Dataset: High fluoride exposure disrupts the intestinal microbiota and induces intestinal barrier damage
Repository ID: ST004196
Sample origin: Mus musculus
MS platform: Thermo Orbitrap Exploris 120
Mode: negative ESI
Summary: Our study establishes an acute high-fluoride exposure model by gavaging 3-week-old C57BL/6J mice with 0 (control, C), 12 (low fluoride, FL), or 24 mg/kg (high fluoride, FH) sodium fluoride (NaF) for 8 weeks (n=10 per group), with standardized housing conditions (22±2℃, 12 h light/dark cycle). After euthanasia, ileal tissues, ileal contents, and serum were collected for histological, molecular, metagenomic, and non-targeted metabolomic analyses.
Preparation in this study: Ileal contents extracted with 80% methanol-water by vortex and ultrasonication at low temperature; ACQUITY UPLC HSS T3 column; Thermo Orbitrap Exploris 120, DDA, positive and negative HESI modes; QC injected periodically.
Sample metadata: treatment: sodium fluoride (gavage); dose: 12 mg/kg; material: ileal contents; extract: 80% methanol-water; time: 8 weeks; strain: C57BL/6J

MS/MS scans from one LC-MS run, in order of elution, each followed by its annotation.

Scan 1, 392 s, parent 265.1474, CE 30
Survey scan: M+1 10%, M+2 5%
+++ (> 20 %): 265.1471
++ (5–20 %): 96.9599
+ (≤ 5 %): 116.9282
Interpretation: Dodecyl sulfate, CCCCCCCCCCCCOS(=O)(=O)O or a close isomer (C12H26O4S, [M-H]-). Likely class: Organic sulfuric acids and derivatives.
Ranked candidates for C12H26O4S [M-H]-: Dodecyl sulfate, CCCCCCCCCCCCOS(=O)(=O)O, p=0.91; none of these, p=0.09
Peak assignments: 96.9599: HO4S- (loss of C12H24); 265.1471: precursor

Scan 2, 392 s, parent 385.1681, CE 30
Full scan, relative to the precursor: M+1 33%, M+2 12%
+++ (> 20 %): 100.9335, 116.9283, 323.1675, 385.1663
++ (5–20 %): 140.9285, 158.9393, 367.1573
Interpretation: No confident match or formula.

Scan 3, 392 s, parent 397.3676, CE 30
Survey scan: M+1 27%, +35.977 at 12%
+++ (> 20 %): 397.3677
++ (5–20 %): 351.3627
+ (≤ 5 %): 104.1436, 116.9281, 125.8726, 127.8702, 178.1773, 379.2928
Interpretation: The ion is C25H49O3-. Likely class: Fatty Acyls.
Peak assignments: 351.3627: C24H47O- (loss of CH2O2); 397.3677: precursor

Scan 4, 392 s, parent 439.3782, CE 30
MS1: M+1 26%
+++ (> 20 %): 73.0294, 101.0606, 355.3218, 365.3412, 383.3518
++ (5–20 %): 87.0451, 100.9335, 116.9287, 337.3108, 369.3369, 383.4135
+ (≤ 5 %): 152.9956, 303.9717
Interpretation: The ion is C27H51O4-. Likely class: Fatty Acyls.
Peak assignments: 73.0294: C3H5O2-; 87.0451: C4H7O2-; 101.0606: C5H9O2-; 337.3108: C22H41O2- (loss of C5H10O2); 355.3218: C22H43O3- (loss of C5H8O); 365.3412: C24H45O2- (loss of C3H6O2); 369.3369: C23H45O3- (loss of C4H6O); 383.3518: C24H47O3- (loss of C3H4O)

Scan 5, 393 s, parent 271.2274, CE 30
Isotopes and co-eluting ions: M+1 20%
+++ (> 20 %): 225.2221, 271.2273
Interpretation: The ion is C16H31O3-. Likely class: Fatty Acyls.
Peak assignments: 225.2221: C15H29O- (loss of CH2O2); 271.2273: precursor

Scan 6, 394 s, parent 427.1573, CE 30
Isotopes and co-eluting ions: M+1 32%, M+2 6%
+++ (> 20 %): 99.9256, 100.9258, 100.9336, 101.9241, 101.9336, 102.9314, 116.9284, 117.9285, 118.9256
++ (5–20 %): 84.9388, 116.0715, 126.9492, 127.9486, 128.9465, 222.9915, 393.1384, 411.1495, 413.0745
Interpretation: Not annotated.

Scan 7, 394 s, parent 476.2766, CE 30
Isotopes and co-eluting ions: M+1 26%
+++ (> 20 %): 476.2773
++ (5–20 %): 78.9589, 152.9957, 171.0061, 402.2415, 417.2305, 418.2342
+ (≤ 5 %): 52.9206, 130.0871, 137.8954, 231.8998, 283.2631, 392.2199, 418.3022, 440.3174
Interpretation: The ion is C23H43NO7P-. Likely class: Glycerophospholipids.
Peak assignments: 78.9589: O3P-; 130.0871: C6H12NO2-; 152.9957: C3H6O5P-; 171.0061: C3H8O6P-; 283.2631: C18H35O2- (loss of C5H8NO5P); 392.2199: C18H35NO6P- (loss of C5H8O); 402.2415: C20H37NO5P- (loss of C3H6O2); 476.2773: precursor

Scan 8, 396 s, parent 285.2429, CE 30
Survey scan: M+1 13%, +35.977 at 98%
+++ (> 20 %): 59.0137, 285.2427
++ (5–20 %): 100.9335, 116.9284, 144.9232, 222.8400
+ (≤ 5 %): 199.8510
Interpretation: The ion is C17H33O3-. Likely class: Fatty Acyls.
Peak assignments: 59.0137: C2H3O2-; 285.2427: precursor

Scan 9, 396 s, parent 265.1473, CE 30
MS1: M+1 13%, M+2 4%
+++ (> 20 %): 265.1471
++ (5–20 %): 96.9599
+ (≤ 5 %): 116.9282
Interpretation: Dodecyl sulfate, CCCCCCCCCCCCOS(=O)(=O)O or a close isomer (C12H26O4S, [M-H]-).
Ranked candidates for C12H26O4S [M-H]-: Dodecyl sulfate, CCCCCCCCCCCCOS(=O)(=O)O, p=0.91; none of these, p=0.09
Peak assignments: 96.9599: HO4S- (loss of C12H24); 265.1471: precursor

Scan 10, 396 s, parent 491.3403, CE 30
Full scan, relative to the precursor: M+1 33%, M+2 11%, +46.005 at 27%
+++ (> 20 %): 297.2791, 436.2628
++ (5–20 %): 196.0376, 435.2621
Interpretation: No annotation.

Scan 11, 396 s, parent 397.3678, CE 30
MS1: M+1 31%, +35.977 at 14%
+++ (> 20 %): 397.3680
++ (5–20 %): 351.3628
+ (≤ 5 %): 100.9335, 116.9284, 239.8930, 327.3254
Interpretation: The ion is C25H49O3-. Likely class: Fatty Acyls.
Peak assignments: 327.3254: C21H43O2- (loss of C4H6O); 351.3628: C24H47O- (loss of CH2O2); 397.3680: precursor

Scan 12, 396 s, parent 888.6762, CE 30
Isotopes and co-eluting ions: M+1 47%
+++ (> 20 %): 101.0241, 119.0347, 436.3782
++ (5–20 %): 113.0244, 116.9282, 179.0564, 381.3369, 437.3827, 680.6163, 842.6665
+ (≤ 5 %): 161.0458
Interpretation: The ion is C49H94NO12-.
Peak assignments: 101.0241: C4H5O3-; 113.0244: C5H5O3-; 119.0347: C4H7O4-; 161.0458: C6H9O5-; 179.0564: C6H11O6-; 381.3369: C24H45O3-; 436.3782: C27H50NO3-

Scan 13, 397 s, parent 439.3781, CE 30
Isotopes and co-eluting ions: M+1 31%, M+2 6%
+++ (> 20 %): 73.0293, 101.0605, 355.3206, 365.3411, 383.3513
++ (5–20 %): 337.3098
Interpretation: The ion is C27H51O4-. Likely class: Fatty Acyls.
Peak assignments: 73.0293: C3H5O2-; 101.0605: C5H9O2-; 337.3098: C22H41O2- (loss of C5H10O2); 355.3206: C22H43O3- (loss of C5H8O); 365.3411: C24H45O2- (loss of C3H6O2); 383.3513: C24H47O3- (loss of C3H4O)

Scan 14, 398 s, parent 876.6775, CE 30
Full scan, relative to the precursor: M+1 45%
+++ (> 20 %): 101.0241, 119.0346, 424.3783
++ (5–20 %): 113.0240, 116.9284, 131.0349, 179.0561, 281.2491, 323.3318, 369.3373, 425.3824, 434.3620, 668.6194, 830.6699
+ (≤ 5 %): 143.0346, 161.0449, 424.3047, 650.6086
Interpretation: The ion is C48H94NO12-.
Peak assignments: 101.0241: C4H5O3-; 113.0240: C5H5O3-; 119.0346: C4H7O4-; 131.0349: C5H7O4-; 143.0346: C6H7O4-; 161.0449: C6H9O5-; 179.0561: C6H11O6-; 281.2491: C18H33O2-; 323.3318: C22H43O-; 369.3373: C23H45O3-; 424.3783: C26H50NO3-; 434.3620: C27H48NO3-; 650.6086: C41H80NO4-; 668.6194: C41H82NO5-; 830.6699: C47H92NO10- (loss of CH2O2)

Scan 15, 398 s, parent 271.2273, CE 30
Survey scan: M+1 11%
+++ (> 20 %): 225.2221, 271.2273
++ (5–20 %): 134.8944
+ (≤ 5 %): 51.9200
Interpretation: The ion is C16H31O3-. Likely class: Fatty Acyls.
Peak assignments: 225.2221: C15H29O- (loss of CH2O2); 271.2273: precursor

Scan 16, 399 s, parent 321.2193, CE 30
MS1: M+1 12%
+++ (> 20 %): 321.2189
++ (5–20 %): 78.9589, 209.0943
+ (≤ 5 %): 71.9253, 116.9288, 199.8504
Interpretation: Ion C16H34O4P-, likely [M-H]- of C16H35O4P; structure open. Likely class: Organic phosphoric acids and derivatives.
Ranked candidates for C16H35O4P [M-H]-: Bis(2-ethylhexyl) phosphate, CCCCC(CC)COP(=O)(O)OCC(CC)CCCC, p=0.30; dioctyl hydrogen phosphate, CCCCCCCCOP(=O)(O)OCCCCCCCC, p=0.11; bis(6-methylheptyl) hydrogen phosphate, CC(C)CCCCCOP(=O)(O)OCCCCCC(C)C, p=0.05; dioctan-4-yl hydrogen phosphate, CCCCC(CCC)OP(=O)(O)OC(CCC)CCCC, p=0.05; none of these, p=0.49
Peak assignments: 78.9589: O3P-; 209.0943: C8H18O4P- (loss of C8H16); 321.2189: precursor

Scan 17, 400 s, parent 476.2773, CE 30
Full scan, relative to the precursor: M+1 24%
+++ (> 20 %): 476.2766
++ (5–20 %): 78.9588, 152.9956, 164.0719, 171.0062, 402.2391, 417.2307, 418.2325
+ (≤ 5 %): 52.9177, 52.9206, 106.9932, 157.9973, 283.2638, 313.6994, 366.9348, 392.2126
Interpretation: The ion is C23H43NO7P-. Likely class: Glycerophospholipids.
Peak assignments: 78.9588: O3P-; 152.9956: C3H6O5P-; 164.0719: C9H10NO2-; 171.0062: C3H8O6P-; 283.2638: C18H35O2- (loss of C5H8NO5P); 476.2766: precursor

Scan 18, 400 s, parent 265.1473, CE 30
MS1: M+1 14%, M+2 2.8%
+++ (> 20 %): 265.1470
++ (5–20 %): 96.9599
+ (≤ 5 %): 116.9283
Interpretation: Dodecyl sulfate, CCCCCCCCCCCCOS(=O)(=O)O or a close isomer (C12H26O4S, [M-H]-). Likely class: Organic sulfuric acids and derivatives.
Ranked candidates for C12H26O4S [M-H]-: Dodecyl sulfate, CCCCCCCCCCCCOS(=O)(=O)O, p=0.91; none of these, p=0.09
Peak assignments: 96.9599: HO4S- (loss of C12H24); 265.1470: precursor

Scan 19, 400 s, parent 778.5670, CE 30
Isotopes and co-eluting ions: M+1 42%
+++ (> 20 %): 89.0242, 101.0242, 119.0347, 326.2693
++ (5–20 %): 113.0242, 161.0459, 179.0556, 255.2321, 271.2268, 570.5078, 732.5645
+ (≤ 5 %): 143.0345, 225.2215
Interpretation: The ion is C41H80NO12-.
Peak assignments: 89.0242: C3H5O3-; 101.0242: C4H5O3-; 113.0242: C5H5O3-; 119.0347: C4H7O4-; 143.0345: C6H7O4-; 161.0459: C6H9O5-; 179.0556: C6H11O6-; 225.2215: C15H29O-; 255.2321: C16H31O2-; 271.2268: C16H31O3-; 326.2693: C19H36NO3-; 570.5078: C34H68NO5-

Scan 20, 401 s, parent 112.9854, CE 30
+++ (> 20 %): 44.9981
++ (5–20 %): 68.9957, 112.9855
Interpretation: The ion is C2H2NaO4-. Another ion of the same compound would help confirm this.
Peak assignments: 44.9981: CHO2- (loss of CHNaO2); 68.9957: CH2NaO2- (loss of CO2); 112.9855: precursor

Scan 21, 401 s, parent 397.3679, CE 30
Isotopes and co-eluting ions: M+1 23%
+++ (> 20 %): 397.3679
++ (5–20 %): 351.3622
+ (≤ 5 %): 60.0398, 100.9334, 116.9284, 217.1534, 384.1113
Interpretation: The ion is C25H49O3-. Likely class: Fatty Acyls.
Peak assignments: 351.3622: C24H47O- (loss of CH2O2); 397.3679: precursor

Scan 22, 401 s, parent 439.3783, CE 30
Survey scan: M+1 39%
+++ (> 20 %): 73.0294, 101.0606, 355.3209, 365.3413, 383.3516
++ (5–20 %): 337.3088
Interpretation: The ion is C27H51O4-. Likely class: Fatty Acyls.
Peak assignments: 73.0294: C3H5O2-; 101.0606: C5H9O2-; 355.3209: C22H43O3- (loss of C5H8O); 365.3413: C24H45O2- (loss of C3H6O2); 383.3516: C24H47O3- (loss of C3H4O)

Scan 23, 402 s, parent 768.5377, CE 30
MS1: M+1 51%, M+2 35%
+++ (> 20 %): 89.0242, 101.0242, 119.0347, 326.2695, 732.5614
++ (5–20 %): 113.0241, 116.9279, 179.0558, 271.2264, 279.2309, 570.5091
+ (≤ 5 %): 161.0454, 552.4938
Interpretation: Ion C40H79ClNO10-, likely [M+Cl]- of C40H79NO10; structure open.
Peak assignments: 89.0242: C3H5O3-; 101.0242: C4H5O3-; 113.0241: C5H5O3-; 119.0347: C4H7O4-; 161.0454: C6H9O5-; 179.0558: C6H11O6-; 271.2264: C16H31O3-; 326.2695: C19H36NO3-; 570.5091: C34H68NO5- (loss of C6H11ClO5); 732.5614: C40H78NO10- (loss of HCl)

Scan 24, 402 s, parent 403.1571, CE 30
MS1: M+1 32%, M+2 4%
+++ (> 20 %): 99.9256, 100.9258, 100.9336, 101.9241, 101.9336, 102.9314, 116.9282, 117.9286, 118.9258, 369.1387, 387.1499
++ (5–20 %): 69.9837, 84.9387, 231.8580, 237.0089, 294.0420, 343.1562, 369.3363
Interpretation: Unknown.

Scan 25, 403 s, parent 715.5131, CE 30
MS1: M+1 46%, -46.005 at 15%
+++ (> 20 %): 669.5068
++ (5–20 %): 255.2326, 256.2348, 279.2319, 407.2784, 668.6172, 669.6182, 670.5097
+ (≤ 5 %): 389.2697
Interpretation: The ion is C43H71O8-. Likely class: Steroids and steroid derivatives.
Peak assignments: 255.2326: C16H31O2-; 279.2319: C18H31O2-; 389.2697: C24H37O4-; 407.2784: C24H39O5-; 669.5068: C42H69O6- (loss of CH2O2)

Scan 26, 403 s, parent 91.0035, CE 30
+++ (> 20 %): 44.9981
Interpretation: The ion is C2H3O4-.
Peak assignments: 44.9981: CHO2- (loss of CH2O2)

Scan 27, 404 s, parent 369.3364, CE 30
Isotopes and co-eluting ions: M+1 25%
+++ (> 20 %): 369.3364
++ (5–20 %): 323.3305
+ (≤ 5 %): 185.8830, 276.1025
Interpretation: The ion is C23H45O3-. Likely class: Fatty Acyls. Possibly formed in the source.
Peak assignments: 323.3305: C22H43O- (loss of CH2O2); 369.3364: precursor

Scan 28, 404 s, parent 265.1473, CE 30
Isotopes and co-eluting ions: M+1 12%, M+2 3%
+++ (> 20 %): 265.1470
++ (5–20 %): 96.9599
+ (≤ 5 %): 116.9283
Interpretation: Dodecyl sulfate, CCCCCCCCCCCCOS(=O)(=O)O or a close isomer (C12H26O4S, [M-H]-).
Ranked candidates for C12H26O4S [M-H]-: Dodecyl sulfate, CCCCCCCCCCCCOS(=O)(=O)O, p=0.91; none of these, p=0.09
Peak assignments: 96.9599: HO4S- (loss of C12H24); 265.1470: precursor

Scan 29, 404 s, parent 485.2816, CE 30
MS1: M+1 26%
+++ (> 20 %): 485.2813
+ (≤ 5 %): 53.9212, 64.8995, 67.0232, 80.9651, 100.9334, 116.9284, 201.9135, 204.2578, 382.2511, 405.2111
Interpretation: Not annotated.
